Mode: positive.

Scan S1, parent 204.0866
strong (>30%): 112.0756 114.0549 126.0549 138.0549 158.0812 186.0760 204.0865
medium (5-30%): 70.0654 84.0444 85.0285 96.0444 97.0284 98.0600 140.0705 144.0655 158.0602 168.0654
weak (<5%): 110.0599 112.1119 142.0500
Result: Ion formula C8H14NO5+; adduct and structure open. Observed at 1.9 min.

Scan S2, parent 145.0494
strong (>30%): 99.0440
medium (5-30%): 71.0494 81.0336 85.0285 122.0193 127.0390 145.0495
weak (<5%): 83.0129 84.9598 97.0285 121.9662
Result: Ion formula C6H9O4+; adduct and structure open. Observed at 1.9 min.

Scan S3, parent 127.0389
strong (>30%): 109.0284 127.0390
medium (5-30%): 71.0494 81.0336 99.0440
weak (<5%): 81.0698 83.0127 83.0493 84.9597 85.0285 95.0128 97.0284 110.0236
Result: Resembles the [M+H]+ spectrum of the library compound (Cc1cc(O)c(C)o1, m/z 113.0597); the precursor differs by +O -H2. Ion C6H7O3+, neutral C6H6O3. The scaffold is a hypothesis. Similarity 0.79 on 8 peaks. Co-elutes with S2, which gives this ion as a fragment: possibly formed in the source. Observed at 2.0 min.

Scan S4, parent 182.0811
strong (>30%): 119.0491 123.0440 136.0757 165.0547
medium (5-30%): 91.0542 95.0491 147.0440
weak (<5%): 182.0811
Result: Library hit: Tyrosine; C9H11NO3; [M+H]+; C(N)(Cc1ccc(O)cc1)C(=O)O. Class: Carboxylic acids and derivatives. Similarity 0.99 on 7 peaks. Observed at 2.0 min.

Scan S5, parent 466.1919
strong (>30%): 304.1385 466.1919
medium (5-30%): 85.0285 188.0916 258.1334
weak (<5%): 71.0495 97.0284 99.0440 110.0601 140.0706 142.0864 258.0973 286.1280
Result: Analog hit: a known compound | OCC(O)C(OC1OC(CO)C(O)C(O)C1O)C(O)C(O)CNc1ccc(O)cc1 | [M+H]+ | delta +30.0106 | +CH2O. Likely C19H31NO12, observed as [M+H]+. The formula is firmer than the structure. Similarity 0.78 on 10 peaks. Observed at 2.0 min.

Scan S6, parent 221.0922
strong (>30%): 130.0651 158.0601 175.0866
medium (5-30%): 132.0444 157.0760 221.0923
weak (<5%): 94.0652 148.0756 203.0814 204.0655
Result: Likely formula C11H12N2O3 ([M+H]+, ion C11H13N2O3+). Likely class: Indoles and derivatives. Observed at 2.0 min.
Structure candidates for C11H12N2O3 [M+H]+, most likely first: Oxindolylalanine, NC(CC1C(=O)Nc2ccccc21)C(=O)O 0.38; O=C(O)C1CC2c3ccccc3NOC2N1 0.04; 2-(3-amino-2-oxo-3,4-dihydro-1H-quinolin-4-yl)acetic acid, NC1C(=O)Nc2ccccc2C1CC(=O)O 0.04; O=C(O)C1CC2(O)c3ccccc3NC2N1 0.03; none of these 0.51

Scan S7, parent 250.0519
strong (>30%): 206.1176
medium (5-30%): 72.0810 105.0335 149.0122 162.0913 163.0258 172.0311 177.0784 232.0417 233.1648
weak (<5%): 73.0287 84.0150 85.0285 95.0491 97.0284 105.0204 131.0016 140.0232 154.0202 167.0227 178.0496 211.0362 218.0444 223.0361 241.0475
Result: No annotation. Observed at 2.1 min.

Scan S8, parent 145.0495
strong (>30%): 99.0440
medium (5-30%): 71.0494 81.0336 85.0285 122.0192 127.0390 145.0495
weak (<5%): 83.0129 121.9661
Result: Ion formula C6H9O4+; adduct and structure open. Observed at 2.1 min.

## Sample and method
Sample origin: Solanum lycopersicum
Mass spectrometer: Q Exactive
Preparation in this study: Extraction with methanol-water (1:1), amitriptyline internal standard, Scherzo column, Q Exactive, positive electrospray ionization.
Sample: material: Leaves; method: Scherzo column, positive ESI, Q Exactive; extract: methanol-water (1:1)
Data set: Tomato Endophyte Positive Mode
Keywords: Tomato, Endophyte
